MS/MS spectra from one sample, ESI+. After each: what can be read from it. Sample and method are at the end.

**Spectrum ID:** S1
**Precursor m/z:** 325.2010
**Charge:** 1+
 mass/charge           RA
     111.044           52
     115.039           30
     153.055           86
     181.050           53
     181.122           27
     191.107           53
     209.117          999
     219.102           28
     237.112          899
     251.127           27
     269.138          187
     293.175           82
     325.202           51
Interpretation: Tentative composition C18H29O5+. Estimated probability 0.84. tR 607 s.
Peak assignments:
m/z 111.044 C6H7O2+
m/z 153.055 C8H9O3+
m/z 181.050 C9H9O4+
m/z 191.107 C12H15O2+
m/z 209.117 C12H17O3+
m/z 237.112 C13H17O4+
m/z 269.138 C14H21O5+
m/z 293.175 C17H25O4+
m/z 325.202 precursor

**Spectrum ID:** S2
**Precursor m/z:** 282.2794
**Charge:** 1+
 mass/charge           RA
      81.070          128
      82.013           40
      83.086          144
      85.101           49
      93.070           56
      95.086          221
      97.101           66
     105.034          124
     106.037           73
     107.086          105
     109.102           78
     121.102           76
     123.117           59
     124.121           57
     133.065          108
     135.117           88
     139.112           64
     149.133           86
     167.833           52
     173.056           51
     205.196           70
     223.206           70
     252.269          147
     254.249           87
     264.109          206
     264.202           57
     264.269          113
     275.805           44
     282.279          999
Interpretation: The ion is C18H36NO+. Estimated probability 1.00. tR 595 s.
Peak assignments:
m/z 81.070 C6H9+
m/z 83.086 C6H11+
m/z 85.101 C6H13+
m/z 93.070 C7H9+
m/z 95.086 C7H11+
m/z 97.101 C7H13+
m/z 107.086 C8H11+
m/z 109.102 C8H13+
m/z 121.102 C9H13+
m/z 123.117 C9H15+
m/z 135.117 C10H15+
m/z 139.112 C9H15O+
m/z 149.133 C11H17+
m/z 223.206 C15H27O+
m/z 252.269 C17H34N+
m/z 254.249 C16H32NO+
m/z 264.269 C18H34N+
m/z 282.279 precursor

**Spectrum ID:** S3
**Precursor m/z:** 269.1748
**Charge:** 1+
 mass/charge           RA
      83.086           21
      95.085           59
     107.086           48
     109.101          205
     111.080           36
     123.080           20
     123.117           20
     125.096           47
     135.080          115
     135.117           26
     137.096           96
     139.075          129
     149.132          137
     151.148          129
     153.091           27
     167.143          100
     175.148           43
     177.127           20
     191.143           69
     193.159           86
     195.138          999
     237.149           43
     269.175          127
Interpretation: The ion is C15H25O4+. Estimated probability 1.00. tR 589 s.
Peak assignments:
m/z 95.085 C7H11+
m/z 107.086 C8H11+
m/z 109.101 C8H13+
m/z 125.096 C8H13O+
m/z 135.080 C9H11O+
m/z 137.096 C9H13O+
m/z 139.075 C8H11O2+
m/z 149.132 C11H17+
m/z 151.148 C11H19+
m/z 167.143 C11H19O+
m/z 175.148 C13H19+
m/z 191.143 C13H19O+
m/z 193.159 C13H21O+
m/z 195.138 C12H19O2+
m/z 237.149 C14H21O3+
m/z 269.175 precursor

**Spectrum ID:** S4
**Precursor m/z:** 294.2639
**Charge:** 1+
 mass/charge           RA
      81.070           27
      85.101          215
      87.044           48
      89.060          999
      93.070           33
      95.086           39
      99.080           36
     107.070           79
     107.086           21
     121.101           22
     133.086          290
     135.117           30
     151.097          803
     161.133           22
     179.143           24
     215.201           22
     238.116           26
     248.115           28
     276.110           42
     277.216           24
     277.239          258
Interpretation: Likely formula C15H32O4 ([M+NH4]+, ion C15H36NO4+). Likely class: Organooxygen compounds. Estimated probability 0.98. tR 603 s.
Peak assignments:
m/z 85.101 C6H13+
m/z 87.044 C4H7O2+
m/z 107.070 C4H11O3+
m/z 151.097 C6H15O4+
Ranked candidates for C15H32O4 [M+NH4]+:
2-[2-(2-nonoxyethoxy)ethoxy]ethanol, CCCCCCCCCOCCOCCOCCO: 45%
2-[2-[2-(7-methyloctoxy)ethoxy]ethoxy]ethanol, CC(C)CCCCCCOCCOCCOCCO: 4%
none of these: 51%

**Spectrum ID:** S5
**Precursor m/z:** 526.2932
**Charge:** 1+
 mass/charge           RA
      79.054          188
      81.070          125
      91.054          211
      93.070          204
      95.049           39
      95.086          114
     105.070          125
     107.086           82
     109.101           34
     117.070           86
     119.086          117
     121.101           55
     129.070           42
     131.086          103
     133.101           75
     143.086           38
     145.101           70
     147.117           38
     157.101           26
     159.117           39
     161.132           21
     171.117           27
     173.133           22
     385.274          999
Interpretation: Fragments are those of a lysophosphatidylethanolamine. Mass fits LPE 22:6, C27H44NO7P, as [M+H]+. Double-bond position and branching are not determined. tR 596 s.
Peak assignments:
m/z 79.054 C6H7+
m/z 81.070 C6H9+
m/z 91.054 C7H7+
m/z 93.070 C7H9+
m/z 95.086 C7H11+
m/z 105.070 C8H9+
m/z 107.086 C8H11+
m/z 117.070 C9H9+
m/z 119.086 C9H11+
m/z 121.101 C9H13+
m/z 129.070 C10H9+
m/z 131.086 C10H11+
m/z 133.101 C10H13+
m/z 145.101 C11H13+
m/z 385.274 C25H37O3+

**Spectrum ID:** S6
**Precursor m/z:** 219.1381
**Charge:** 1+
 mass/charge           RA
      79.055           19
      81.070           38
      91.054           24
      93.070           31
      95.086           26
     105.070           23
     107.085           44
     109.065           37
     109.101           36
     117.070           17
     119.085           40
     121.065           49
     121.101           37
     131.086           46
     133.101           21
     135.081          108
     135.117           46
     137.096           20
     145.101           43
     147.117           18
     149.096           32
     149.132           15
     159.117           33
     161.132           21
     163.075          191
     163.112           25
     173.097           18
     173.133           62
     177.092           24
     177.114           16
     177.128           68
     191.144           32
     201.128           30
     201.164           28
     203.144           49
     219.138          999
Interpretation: The ion is C14H19O2+. Estimated probability 0.99. tR 615 s.
Peak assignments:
m/z 79.055 C6H7+
m/z 81.070 C6H9+
m/z 91.054 C7H7+
m/z 93.070 C7H9+
m/z 95.086 C7H11+
m/z 105.070 C8H9+
m/z 107.085 C8H11+
m/z 109.065 C7H9O+
m/z 109.101 C8H13+
m/z 117.070 C9H9+
m/z 119.085 C9H11+
m/z 121.065 C8H9O+
m/z 121.101 C9H13+
m/z 131.086 C10H11+
m/z 133.101 C10H13+
m/z 135.081 C9H11O+
m/z 135.117 C10H15+
m/z 137.096 C9H13O+
m/z 145.101 C11H13+
m/z 147.117 C11H15+
m/z 149.096 C10H13O+
m/z 149.132 C11H17+
m/z 159.117 C12H15+
m/z 161.132 C12H17+
m/z 163.075 C10H11O2+
m/z 163.112 C11H15O+
m/z 173.097 C12H13O+
m/z 173.133 C13H17+
m/z 177.092 C11H13O2+
m/z 177.128 C12H17O+
m/z 191.144 C13H19O+
m/z 201.128 C14H17O+
m/z 219.138 precursor

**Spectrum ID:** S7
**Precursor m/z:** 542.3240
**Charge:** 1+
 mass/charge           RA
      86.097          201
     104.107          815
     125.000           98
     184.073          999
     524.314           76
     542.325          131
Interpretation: Fragments are those of a lysophosphatidylcholine. Mass fits LPC 20:5, C28H48NO7P, as [M+H]+. tR 588 s.
Peak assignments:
m/z 86.097 C5H12N+
m/z 104.107 C5H14NO+
m/z 125.000 C2H6O4P+
m/z 184.073 C5H15NO4P+
m/z 524.314 C28H47NO6P+
m/z 542.325 precursor

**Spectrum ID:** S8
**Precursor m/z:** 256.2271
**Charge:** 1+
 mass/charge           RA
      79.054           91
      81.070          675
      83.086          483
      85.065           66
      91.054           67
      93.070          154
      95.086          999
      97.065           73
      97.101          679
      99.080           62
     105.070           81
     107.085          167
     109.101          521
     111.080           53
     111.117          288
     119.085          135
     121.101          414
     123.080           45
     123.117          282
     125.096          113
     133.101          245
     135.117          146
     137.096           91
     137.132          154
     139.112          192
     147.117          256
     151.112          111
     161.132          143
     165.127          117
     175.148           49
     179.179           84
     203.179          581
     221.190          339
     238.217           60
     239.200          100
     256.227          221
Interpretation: The ion is C15H30NO2+. Estimated probability 0.99. tR 610 s.
Peak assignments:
m/z 79.054 C6H7+
m/z 81.070 C6H9+
m/z 83.086 C6H11+
m/z 85.065 C5H9O+
m/z 91.054 C7H7+
m/z 93.070 C7H9+
m/z 95.086 C7H11+
m/z 97.065 C6H9O+
m/z 97.101 C7H13+
m/z 99.080 C6H11O+
m/z 105.070 C8H9+
m/z 107.085 C8H11+
m/z 109.101 C8H13+
m/z 111.080 C7H11O+
m/z 111.117 C8H15+
m/z 119.085 C9H11+
m/z 121.101 C9H13+
m/z 123.080 C8H11O+
m/z 123.117 C9H15+
m/z 125.096 C8H13O+
m/z 133.101 C10H13+
m/z 135.117 C10H15+
m/z 137.096 C9H13O+
m/z 137.132 C10H17+
m/z 139.112 C9H15O+
m/z 161.132 C12H17+
m/z 175.148 C13H19+
m/z 179.179 C13H23+
m/z 203.179 C15H23+
m/z 221.190 C15H25O+
m/z 238.217 C15H28NO+
m/z 239.200 C15H27O2+
m/z 256.227 precursor

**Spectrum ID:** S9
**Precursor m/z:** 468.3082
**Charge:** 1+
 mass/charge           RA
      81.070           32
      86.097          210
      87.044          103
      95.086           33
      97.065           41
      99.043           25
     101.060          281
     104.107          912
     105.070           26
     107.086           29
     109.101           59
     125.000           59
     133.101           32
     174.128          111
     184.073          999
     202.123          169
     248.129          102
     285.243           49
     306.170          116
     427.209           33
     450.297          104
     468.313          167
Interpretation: LPC 14:0, C22H46NO7P, [M+H]+; lysophosphatidylcholine by its class-specific fragments. The spectrum gives chain length, not branching or attachment site. tR 584 s.
Peak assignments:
m/z 86.097 C5H12N+
m/z 87.044 C4H7O2+
m/z 97.065 C6H9O+
m/z 101.060 C5H9O2+
m/z 104.107 C5H14NO+
m/z 109.101 C8H13+
m/z 125.000 C2H6O4P+
m/z 174.128 C12H16N+
m/z 184.073 C5H15NO4P+
m/z 202.123 C13H16NO+
m/z 285.243 C17H33O3+
m/z 450.297 C22H45NO6P+
m/z 468.313 precursor

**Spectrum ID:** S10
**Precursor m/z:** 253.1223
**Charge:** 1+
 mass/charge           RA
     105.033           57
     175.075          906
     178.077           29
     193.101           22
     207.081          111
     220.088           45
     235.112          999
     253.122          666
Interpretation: Likely formula C17H16O2 ([M+H]+, ion C17H17O2+). Estimated probability 0.99. tR 589 s.
Peak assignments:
m/z 105.033 C7H5O+
m/z 175.075 C11H11O2+
m/z 207.081 C15H11O+
m/z 235.112 C17H15O+
m/z 253.122 precursor

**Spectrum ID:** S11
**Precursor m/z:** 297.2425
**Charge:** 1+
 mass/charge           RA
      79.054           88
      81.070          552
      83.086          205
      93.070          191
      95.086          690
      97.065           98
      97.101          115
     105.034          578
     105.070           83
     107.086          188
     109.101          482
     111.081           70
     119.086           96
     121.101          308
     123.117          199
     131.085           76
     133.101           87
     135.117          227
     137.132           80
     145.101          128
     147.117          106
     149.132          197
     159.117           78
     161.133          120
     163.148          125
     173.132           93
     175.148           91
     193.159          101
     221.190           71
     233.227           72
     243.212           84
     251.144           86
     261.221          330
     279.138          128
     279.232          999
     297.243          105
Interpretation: The ion is C18H33O3+. Estimated probability 1.00. tR 582 s.
Peak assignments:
m/z 79.054 C6H7+
m/z 81.070 C6H9+
m/z 83.086 C6H11+
m/z 93.070 C7H9+
m/z 95.086 C7H11+
m/z 97.065 C6H9O+
m/z 97.101 C7H13+
m/z 105.034 C7H5O+
m/z 105.070 C8H9+
m/z 107.086 C8H11+
m/z 109.101 C8H13+
m/z 111.081 C7H11O+
m/z 119.086 C9H11+
m/z 121.101 C9H13+
m/z 123.117 C9H15+
m/z 131.085 C10H11+
m/z 133.101 C10H13+
m/z 135.117 C10H15+
m/z 137.132 C10H17+
m/z 145.101 C11H13+
m/z 147.117 C11H15+
m/z 149.132 C11H17+
m/z 159.117 C12H15+
m/z 161.133 C12H17+
m/z 163.148 C12H19+
m/z 193.159 C13H21O+
m/z 221.190 C15H25O+
m/z 233.227 C17H29+
m/z 261.221 C18H29O+
m/z 279.232 C18H31O2+
m/z 297.243 precursor

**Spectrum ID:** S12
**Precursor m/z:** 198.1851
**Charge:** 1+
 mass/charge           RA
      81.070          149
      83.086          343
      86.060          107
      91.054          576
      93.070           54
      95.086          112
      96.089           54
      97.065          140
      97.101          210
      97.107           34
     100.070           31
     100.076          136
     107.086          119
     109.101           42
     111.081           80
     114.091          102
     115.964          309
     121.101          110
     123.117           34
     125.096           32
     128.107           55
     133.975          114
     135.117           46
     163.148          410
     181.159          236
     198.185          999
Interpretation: The ion is C12H24NO+. Likely class: Fatty Acyls. Possibly formed in the source. Estimated probability 1.00. tR 590 s.
Peak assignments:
m/z 81.070 C6H9+
m/z 83.086 C6H11+
m/z 86.060 C4H8NO+
m/z 91.054 C7H7+
m/z 93.070 C7H9+
m/z 95.086 C7H11+
m/z 97.065 C6H9O+
m/z 97.101 C7H13+
m/z 100.076 C5H10NO+
m/z 107.086 C8H11+
m/z 109.101 C8H13+
m/z 111.081 C7H11O+
m/z 114.091 C6H12NO+
m/z 121.101 C9H13+
m/z 123.117 C9H15+
m/z 125.096 C8H13O+
m/z 128.107 C7H14NO+
m/z 135.117 C10H15+
m/z 163.148 C12H19+
m/z 181.159 C12H21O+
m/z 198.185 precursor

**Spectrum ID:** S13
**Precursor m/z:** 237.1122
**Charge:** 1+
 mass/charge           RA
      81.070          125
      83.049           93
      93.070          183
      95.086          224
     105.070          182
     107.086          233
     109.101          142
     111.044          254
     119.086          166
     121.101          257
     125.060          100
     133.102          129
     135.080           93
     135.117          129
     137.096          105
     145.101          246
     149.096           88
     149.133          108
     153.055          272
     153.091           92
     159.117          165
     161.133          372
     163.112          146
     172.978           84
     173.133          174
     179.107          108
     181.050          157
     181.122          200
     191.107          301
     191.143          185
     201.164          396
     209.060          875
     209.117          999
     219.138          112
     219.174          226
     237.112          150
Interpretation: The ion is C13H17O4+. Estimated probability 0.99. tR 606 s.
Peak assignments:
m/z 81.070 C6H9+
m/z 83.049 C5H7O+
m/z 93.070 C7H9+
m/z 95.086 C7H11+
m/z 105.070 C8H9+
m/z 107.086 C8H11+
m/z 109.101 C8H13+
m/z 111.044 C6H7O2+
m/z 119.086 C9H11+
m/z 121.101 C9H13+
m/z 125.060 C7H9O2+
m/z 133.102 C10H13+
m/z 135.080 C9H11O+
m/z 135.117 C10H15+
m/z 137.096 C9H13O+
m/z 145.101 C11H13+
m/z 149.096 C10H13O+
m/z 149.133 C11H17+
m/z 153.055 C8H9O3+
m/z 153.091 C9H13O2+
m/z 159.117 C12H15+
m/z 163.112 C11H15O+
m/z 179.107 C11H15O2+
m/z 181.050 C9H9O4+
m/z 181.122 C11H17O2+
m/z 191.107 C12H15O2+
m/z 209.117 C12H17O3+
m/z 237.112 precursor
Ranked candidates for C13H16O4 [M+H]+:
CC1(C)CC(=O)C2=C(C1)OC1OC(=O)CC21C: 10%
CC1(C)CC(=O)C2=C(C1)OC1(CCC(=O)O1)C2: 6%
none of these: 84%

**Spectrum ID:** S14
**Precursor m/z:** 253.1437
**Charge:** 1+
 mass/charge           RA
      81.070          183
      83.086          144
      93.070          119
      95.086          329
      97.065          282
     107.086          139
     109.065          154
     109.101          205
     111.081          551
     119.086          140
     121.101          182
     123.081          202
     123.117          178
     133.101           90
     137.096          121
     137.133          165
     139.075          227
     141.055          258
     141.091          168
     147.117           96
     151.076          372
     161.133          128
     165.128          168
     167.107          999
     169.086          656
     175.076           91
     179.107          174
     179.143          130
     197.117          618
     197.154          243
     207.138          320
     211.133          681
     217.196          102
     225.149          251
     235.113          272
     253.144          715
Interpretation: The ion is C14H21O4+. Estimated probability 1.00. tR 599 s.
Peak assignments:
m/z 81.070 C6H9+
m/z 83.086 C6H11+
m/z 93.070 C7H9+
m/z 95.086 C7H11+
m/z 97.065 C6H9O+
m/z 107.086 C8H11+
m/z 109.065 C7H9O+
m/z 109.101 C8H13+
m/z 111.081 C7H11O+
m/z 119.086 C9H11+
m/z 121.101 C9H13+
m/z 123.081 C8H11O+
m/z 123.117 C9H15+
m/z 133.101 C10H13+
m/z 137.096 C9H13O+
m/z 137.133 C10H17+
m/z 139.075 C8H11O2+
m/z 141.055 C7H9O3+
m/z 141.091 C8H13O2+
m/z 147.117 C11H15+
m/z 151.076 C9H11O2+
m/z 161.133 C12H17+
m/z 165.128 C11H17O+
m/z 167.107 C10H15O2+
m/z 169.086 C9H13O3+
m/z 175.076 C11H11O2+
m/z 179.107 C11H15O2+
m/z 179.143 C12H19O+
m/z 197.117 C11H17O3+
m/z 197.154 C12H21O2+
m/z 207.138 C13H19O2+
m/z 211.133 C12H19O3+
m/z 225.149 C13H21O3+
m/z 253.144 precursor

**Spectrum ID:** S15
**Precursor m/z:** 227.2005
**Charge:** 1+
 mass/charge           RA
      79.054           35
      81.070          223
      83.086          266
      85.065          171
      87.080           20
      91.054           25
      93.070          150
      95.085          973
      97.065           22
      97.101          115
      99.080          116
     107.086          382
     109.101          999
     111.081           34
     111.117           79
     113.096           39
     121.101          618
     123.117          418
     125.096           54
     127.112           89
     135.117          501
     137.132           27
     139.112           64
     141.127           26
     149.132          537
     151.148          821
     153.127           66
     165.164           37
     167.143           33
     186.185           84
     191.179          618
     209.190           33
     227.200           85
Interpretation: The ion is C14H27O2+. Estimated probability 1.00. tR 584 s.
Peak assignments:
m/z 81.070 C6H9+
m/z 83.086 C6H11+
m/z 85.065 C5H9O+
m/z 93.070 C7H9+
m/z 95.085 C7H11+
m/z 97.101 C7H13+
m/z 99.080 C6H11O+
m/z 107.086 C8H11+
m/z 109.101 C8H13+
m/z 111.117 C8H15+
m/z 121.101 C9H13+
m/z 123.117 C9H15+
m/z 125.096 C8H13O+
m/z 127.112 C8H15O+
m/z 139.112 C9H15O+
m/z 149.132 C11H17+
m/z 151.148 C11H19+
m/z 153.127 C10H17O+
m/z 191.179 C14H23+
m/z 227.200 precursor

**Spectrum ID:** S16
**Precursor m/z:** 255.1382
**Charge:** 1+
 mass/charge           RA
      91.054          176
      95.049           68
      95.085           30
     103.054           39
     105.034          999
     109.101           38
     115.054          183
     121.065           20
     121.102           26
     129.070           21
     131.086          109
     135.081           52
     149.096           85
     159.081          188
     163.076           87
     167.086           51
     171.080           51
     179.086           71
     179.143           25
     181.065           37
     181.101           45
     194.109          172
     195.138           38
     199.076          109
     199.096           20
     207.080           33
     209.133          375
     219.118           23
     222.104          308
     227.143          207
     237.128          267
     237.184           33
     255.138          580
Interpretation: The ion is C17H19O2+. Estimated probability 1.00. tR 596 s.
Peak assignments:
m/z 91.054 C7H7+
m/z 95.049 C6H7O+
m/z 105.034 C7H5O+
m/z 115.054 C9H7+
m/z 131.086 C10H11+
m/z 135.081 C9H11O+
m/z 149.096 C10H13O+
m/z 159.081 C11H11O+
m/z 163.076 C10H11O2+
m/z 167.086 C13H11+
m/z 171.080 C12H11O+
m/z 179.086 C14H11+
m/z 181.101 C14H13+
m/z 194.109 C15H14+•
m/z 199.076 C13H11O2+
m/z 209.133 C16H17+
m/z 222.104 C16H14O+•
m/z 227.143 C16H19O+
m/z 237.128 C17H17O+
m/z 255.138 precursor

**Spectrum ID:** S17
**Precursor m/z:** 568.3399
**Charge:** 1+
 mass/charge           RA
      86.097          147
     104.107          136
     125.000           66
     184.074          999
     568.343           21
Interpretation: lysophosphatidylcholine; LPC 22:6; C30H50NO7P; [M+H]+. tR 600 s.
Peak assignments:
m/z 86.097 C5H12N+
m/z 104.107 C5H14NO+
m/z 125.000 C2H6O4P+
m/z 184.074 C5H15NO4P+
m/z 568.343 precursor

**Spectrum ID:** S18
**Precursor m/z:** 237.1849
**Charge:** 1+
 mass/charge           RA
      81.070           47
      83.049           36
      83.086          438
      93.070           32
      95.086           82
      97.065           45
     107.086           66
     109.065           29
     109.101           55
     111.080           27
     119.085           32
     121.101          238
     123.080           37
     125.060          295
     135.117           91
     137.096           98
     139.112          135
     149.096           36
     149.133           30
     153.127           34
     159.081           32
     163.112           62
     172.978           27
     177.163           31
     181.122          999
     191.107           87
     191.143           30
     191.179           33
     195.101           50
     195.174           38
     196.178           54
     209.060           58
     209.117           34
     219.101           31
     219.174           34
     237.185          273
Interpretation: Likely formula C15H24O2 ([M+H]+, ion C15H25O2+). Likely class: Prenol lipids. Estimated probability 0.97. tR 614 s.
Peak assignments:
m/z 81.070 C6H9+
m/z 83.086 C6H11+
m/z 95.086 C7H11+
m/z 97.065 C6H9O+
m/z 107.086 C8H11+
m/z 109.101 C8H13+
m/z 121.101 C9H13+
m/z 125.060 C7H9O2+
m/z 135.117 C10H15+
m/z 137.096 C9H13O+
m/z 139.112 C9H15O+
m/z 163.112 C11H15O+
m/z 181.122 C11H17O2+
m/z 237.185 precursor

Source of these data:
Source given for the study: environmental samples
Instrument: Q Exactive
Preparation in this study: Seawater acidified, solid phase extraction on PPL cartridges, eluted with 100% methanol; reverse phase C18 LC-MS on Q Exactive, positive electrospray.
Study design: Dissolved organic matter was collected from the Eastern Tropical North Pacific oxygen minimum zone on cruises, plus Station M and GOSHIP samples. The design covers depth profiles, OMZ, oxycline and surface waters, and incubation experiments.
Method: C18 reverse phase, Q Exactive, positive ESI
Extract: solid phase extraction (PPL), methanol
Setting: AMZ
Latitude and longitude as deposited: 18.50 N, 108.50 W
Material: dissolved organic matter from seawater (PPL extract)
Dataset: Lab ETNP 2017 and 2018
Repository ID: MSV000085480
